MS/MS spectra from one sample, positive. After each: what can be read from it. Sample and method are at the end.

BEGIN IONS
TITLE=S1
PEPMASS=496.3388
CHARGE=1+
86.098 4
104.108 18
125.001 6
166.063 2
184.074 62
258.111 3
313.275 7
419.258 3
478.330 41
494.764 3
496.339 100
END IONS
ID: Fragments: 478.330 C24H49NO6P+, 313.275 C19H37O3+, 184.074 C5H15NO4P+. Fragments are those of a lysophosphatidylcholine. Mass fits LPC 16:0, C24H50NO7P, as [M+H]+. RT = 1.7 min

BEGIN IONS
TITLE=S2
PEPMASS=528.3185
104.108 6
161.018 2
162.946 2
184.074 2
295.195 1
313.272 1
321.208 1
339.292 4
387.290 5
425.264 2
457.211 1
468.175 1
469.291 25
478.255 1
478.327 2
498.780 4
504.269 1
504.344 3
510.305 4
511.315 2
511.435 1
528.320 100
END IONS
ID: No annotation. RT = 1.7 min

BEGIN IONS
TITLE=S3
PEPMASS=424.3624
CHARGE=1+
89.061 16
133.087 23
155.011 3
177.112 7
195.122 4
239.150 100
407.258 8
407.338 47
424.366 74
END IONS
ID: Main product ions: 407.338 C22H47O6+, 239.150 C10H23O6+. Laureth-5, CCCCCCCCCCCCOCCOCCOCCOCCOCCO or a close isomer (C22H46O6, [M+NH4]+). Class: Organooxygen compounds. RT = 1.7 min.
Structure candidates for C22H46O6 [M+NH4]+, most likely first: Laureth-5, CCCCCCCCCCCCOCCOCCOCCOCCOCCO 39%; CCCCCCCCCCC(C)OCCOCCOCCOCCOCCO 4%; not listed 57%

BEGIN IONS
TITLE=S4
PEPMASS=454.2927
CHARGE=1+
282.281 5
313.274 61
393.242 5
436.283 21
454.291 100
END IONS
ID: Main product ions: 436.283 C21H43NO6P+, 393.242 C19H38O6P+, 313.274 C19H37O3+, 282.281 C18H36NO+. lysophosphatidylethanolamine; LPE 16:0; C21H44NO7P; [M+H]+. The spectrum gives chain length, not branching or attachment site. RT = 1.7 min

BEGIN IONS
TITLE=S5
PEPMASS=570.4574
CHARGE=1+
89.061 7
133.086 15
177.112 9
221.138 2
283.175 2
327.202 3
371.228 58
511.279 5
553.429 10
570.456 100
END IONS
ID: Fragment formulas: 553.429 C29H61O9+, 371.228 C16H35O9+, 327.202 C14H31O8+, 221.138 C10H21O5+, 177.112 C8H17O4+, 133.086 C6H13O3+. Likely formula C29H60O9 ([M+NH4]+, ion C29H64NO9+). Class: Organooxygen compounds. RT = 1.9 min.
Structure candidates for C29H60O9 [M+NH4]+, most likely first: CCCCCCCCCCCC(C)OCCOCCOCCOCCOCCOCCOCCOCCO 23%; CCCCCCCCCCCCCOCCOCCOCCOCCOCCOCCOCCOCCO 6%; CCCCCCC(CCCCCC)OCCOCCOCCOCCOCCOCCOCCOCCO (in silico) 3%; not listed 68%

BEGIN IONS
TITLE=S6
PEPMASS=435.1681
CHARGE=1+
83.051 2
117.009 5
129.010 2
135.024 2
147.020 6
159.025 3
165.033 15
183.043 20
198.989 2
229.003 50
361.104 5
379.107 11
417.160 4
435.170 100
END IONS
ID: Fragment formulas: 379.107 C15H25O7P2+, 229.003 C5H11O6P2+, 147.020 C5H8O3P+. Likely formula C19H32O7P2 ([M+H]+, ion C19H33O7P2+). Class: Benzene and substituted derivatives. RT = 1.9 min.
Structure candidates for C19H32O7P2 [M+H]+, most likely first: CC(C)(C)c1ccc(OP2OCC(CO)(COP(O)O)CO2)c(C(C)(C)C)c1 (in silico) 20%; not listed 80%

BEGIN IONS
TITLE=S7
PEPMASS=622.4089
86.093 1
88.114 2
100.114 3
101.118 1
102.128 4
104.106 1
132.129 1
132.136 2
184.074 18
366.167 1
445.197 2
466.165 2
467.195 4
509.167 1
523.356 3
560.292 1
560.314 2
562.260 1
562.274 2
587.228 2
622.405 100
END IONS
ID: Unknown. RT = 1.9 min

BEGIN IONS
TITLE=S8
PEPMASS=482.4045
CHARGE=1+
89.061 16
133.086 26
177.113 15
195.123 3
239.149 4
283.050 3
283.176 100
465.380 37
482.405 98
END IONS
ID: Fragment formulas: 465.380 C25H53O7+, 283.176 C12H27O7+, 239.149 C10H23O6+. Likely formula C25H52O7 ([M+NH4]+, ion C25H56NO7+). Class: Organooxygen compounds. RT = 2.0 min.
Structure candidates for C25H52O7 [M+NH4]+, most likely first: CCCCCCCCCCCCCOCCOCCOCCOCCOCCOCCO 22%; CCCCCCCCCCCC(C)OCCOCCOCCOCCOCCOCCO (in silico) 10%; not listed 68%

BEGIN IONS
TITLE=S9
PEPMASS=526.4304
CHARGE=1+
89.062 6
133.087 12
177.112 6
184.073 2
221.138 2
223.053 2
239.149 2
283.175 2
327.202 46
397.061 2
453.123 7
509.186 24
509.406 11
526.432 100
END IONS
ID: Assigned ions: 509.406 C27H57O8+, 327.202 C14H31O8+. Likely formula C27H56O8 ([M+NH4]+, ion C27H60NO8+). Class: Organooxygen compounds. RT = 2.1 min

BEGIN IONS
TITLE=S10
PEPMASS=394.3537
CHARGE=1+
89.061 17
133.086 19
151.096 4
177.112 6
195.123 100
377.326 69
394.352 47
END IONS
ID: Peaks explained: 377.326 C21H45O5+, 195.123 C8H19O5+, 151.096 C6H15O4+. Likely formula C21H44O5 ([M+NH4]+, ion C21H48NO5+). Class: Organooxygen compounds. RT = 2.1 min.
Structure candidates for C21H44O5 [M+NH4]+, most likely first: 2-[2-[2-(2-tridecoxyethoxy)ethoxy]ethoxy]ethanol, CCCCCCCCCCCCCOCCOCCOCCOCCO 26%; 2-[2-[2-[2-(11-methyldodecoxy)ethoxy]ethoxy]ethoxy]ethanol, CC(C)CCCCCCCCCCOCCOCCOCCOCCO 3%; not listed 71%

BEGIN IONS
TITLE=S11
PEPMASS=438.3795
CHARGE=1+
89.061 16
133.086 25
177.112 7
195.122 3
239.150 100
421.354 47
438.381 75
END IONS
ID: Fragment formulas: 421.354 C23H49O6+, 239.150 C10H23O6+. Likely formula C23H48O6 ([M+NH4]+, ion C23H52NO6+). Class: Organooxygen compounds. RT = 2.1 min.
Structure candidates for C23H48O6 [M+NH4]+, most likely first: 2-[2-[2-[2-(2-tridecoxyethoxy)ethoxy]ethoxy]ethoxy]ethanol, CCCCCCCCCCCCCOCCOCCOCCOCCOCCO 20%; CCCCCCCCCCCC(C)OCCOCCOCCOCCOCCO (in silico) 8%; CC(C)CC(C)CCCC(C)CCOCCOCCOCCOCCOCCO 3%; not listed 69%

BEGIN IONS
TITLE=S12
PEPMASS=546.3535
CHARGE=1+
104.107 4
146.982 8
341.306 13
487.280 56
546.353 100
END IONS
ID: Neutral losses: C3H9N (trimethylamine) to 487.280. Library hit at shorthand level: LPC 18:0 | C26H54NO7P | [M+Na]+. The spectrum gives chain length, not branching or attachment site. (lysophosphatidylcholine). RT = 2.2 min

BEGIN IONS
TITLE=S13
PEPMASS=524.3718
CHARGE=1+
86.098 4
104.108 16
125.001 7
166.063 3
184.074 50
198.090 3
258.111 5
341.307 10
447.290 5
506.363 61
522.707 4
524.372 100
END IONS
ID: Fragment formulas: 506.363 C26H53NO6P+, 184.074 C5H15NO4P+. lysophosphatidylcholine; LPC 18:0; C26H54NO7P; [M+H]+. The spectrum gives chain length, not branching or attachment site. RT = 2.3 min

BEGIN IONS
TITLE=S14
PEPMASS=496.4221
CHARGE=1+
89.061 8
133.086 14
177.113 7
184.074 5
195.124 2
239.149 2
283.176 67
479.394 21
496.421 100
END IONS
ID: Fragments: 479.394 C26H55O7+, 283.176 C12H27O7+. Likely formula C26H54O7 ([M+NH4]+, ion C26H58NO7+). Class: Organooxygen compounds. RT = 2.4 min.
Structure candidates for C26H54O7 [M+NH4]+, most likely first: 3,6,9,12,15,18-Hexaoxadotriacontan-1-ol, CCCCCCCCCCCCCCOCCOCCOCCOCCOCCOCCO 30%; CCCCCCCCCCCCC(C)OCCOCCOCCOCCOCCOCCO (in silico) 7%; not listed 63%

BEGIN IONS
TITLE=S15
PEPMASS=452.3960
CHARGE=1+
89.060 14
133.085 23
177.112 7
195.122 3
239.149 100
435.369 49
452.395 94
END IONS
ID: Likely formula C24H50O6 ([M+NH4]+, ion C24H54NO6+). Class: Organooxygen compounds. RT = 2.5 min.
Structure candidates for C24H50O6 [M+NH4]+, most likely first: CCCCCCCCCCCCCCOCCOCCOCCOCCOCCO 43%; CCCCCCCCCCCCC(C)OCCOCCOCCOCCOCCO (in silico) 5%; not listed 52%

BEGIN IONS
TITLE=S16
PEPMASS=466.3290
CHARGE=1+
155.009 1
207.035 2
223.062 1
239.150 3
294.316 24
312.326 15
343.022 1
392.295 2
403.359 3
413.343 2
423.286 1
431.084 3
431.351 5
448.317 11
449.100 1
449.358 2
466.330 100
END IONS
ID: Assigned ions: 448.317 C23H47NO5P+, 312.326 C20H42NO+, 294.316 C20H40N+. Likely formula C23H48NO6P ([M+H]+, ion C23H49NO6P+). Class: Glycerophospholipids. RT = 2.9 min

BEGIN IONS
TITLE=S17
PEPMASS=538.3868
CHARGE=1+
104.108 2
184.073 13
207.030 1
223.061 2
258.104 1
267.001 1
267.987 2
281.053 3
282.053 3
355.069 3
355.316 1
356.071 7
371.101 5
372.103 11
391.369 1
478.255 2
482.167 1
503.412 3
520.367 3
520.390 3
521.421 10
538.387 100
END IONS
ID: Lipid: LPC 19:0 (C27H56NO7P, [M+H]+). RT = 2.9 min

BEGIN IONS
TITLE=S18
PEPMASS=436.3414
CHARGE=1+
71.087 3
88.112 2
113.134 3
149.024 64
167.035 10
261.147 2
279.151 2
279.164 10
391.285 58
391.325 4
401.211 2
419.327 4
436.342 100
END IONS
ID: Fragment formulas: 391.285 C24H39O4+, 167.035 C8H7O4+, 149.024 C8H5O3+, 71.087 C5H11+. Likely formula C26H42O4 ([M+NH4]+, ion C26H46NO4+). Class: Benzene and substituted derivatives. RT = 3.3 min

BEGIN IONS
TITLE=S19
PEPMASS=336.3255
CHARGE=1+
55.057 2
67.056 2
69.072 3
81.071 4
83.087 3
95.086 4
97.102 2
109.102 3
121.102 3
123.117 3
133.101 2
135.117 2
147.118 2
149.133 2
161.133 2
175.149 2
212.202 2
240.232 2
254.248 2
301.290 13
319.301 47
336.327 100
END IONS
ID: Ion formula C22H42NO+; adduct and structure open. RT = 3.8 min

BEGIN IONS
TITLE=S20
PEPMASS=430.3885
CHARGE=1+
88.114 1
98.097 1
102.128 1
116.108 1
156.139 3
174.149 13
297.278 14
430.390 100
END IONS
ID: Fragment formulas: 297.278 C19H37O2+, 174.149 C9H20NO2+, 156.139 C9H18NO+, 102.128 C6H16N+, 98.097 C6H12N+. Likely formula C25H51NO4 ([M+H]+, ion C25H52NO4+). Class: Fatty Acyls. RT = 4.3 min.
Structure candidates for C25H51NO4 [M+H]+, most likely first: CCCCCCCCCCCCCCCC(=O)OC(C)CN(CC(C)O)CC(C)O (in silico) 17%; not listed 83%

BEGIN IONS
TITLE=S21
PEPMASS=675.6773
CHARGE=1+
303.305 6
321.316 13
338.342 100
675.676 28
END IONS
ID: Fragment formulas: 338.342 C22H44NO+, 321.316 C22H41O+, 303.305 C22H39+. Ion formula C44H87N2O2+; adduct and structure open. Class: Fatty Acyls. RT = 4.5 min

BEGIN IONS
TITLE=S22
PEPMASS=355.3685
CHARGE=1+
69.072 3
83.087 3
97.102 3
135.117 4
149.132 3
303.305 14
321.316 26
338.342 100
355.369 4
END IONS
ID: Best ion formula, uncertain: C22H47N2O+. RT = 4.5 min

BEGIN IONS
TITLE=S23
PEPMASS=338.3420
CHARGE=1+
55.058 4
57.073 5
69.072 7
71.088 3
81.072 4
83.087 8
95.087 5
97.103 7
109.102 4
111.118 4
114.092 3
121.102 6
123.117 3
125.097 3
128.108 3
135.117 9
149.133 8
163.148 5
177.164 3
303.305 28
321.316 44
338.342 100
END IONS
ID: Fragments: 321.316 C22H41O+, 303.305 C22H39+, 149.133 C11H17+, 135.117 C10H15+. Ion formula C22H44NO+; adduct and structure open. Class: Fatty Acyls. RT = 4.5 min

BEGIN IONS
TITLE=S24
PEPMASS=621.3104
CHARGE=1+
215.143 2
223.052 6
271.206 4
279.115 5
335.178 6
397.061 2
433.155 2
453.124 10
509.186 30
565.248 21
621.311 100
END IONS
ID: Assigned ions: 565.248 C29H43O7P2+, 509.186 C25H35O7P2+. Likely formula C33H50O7P2 ([M+H]+, ion C33H51O7P2+). Class: Benzene and substituted derivatives. RT = 4.6 min.
Structure candidates for C33H50O7P2 [M+H]+, most likely first: CC(C)(C)c1ccc(OP2OCC3(CO2)COP(=O)(Oc2ccc(C(C)(C)C)cc2C(C)(C)C)OC3)c(C(C)(C)C)c1 30%; CC(C)(C)c1ccc(OP2(=O)OCC3(CO2)COP(=O)(c2ccc(C(C)(C)C)cc2C(C)(C)C)OC3)c(C(C)(C)C)c1 (in silico) 4%; not listed 66%

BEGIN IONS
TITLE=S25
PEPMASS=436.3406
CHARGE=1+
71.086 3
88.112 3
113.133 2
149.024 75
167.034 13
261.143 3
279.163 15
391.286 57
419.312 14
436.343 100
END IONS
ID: Fragment formulas: 391.286 C24H39O4+, 149.024 C8H5O3+. Likely formula C26H42O4 ([M+NH4]+, ion C26H46NO4+). Class: Benzene and substituted derivatives. RT = 4.9 min

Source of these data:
Organism: Rattus norvegicus
Method: RP LC-QTOF
Material: plasma
Study: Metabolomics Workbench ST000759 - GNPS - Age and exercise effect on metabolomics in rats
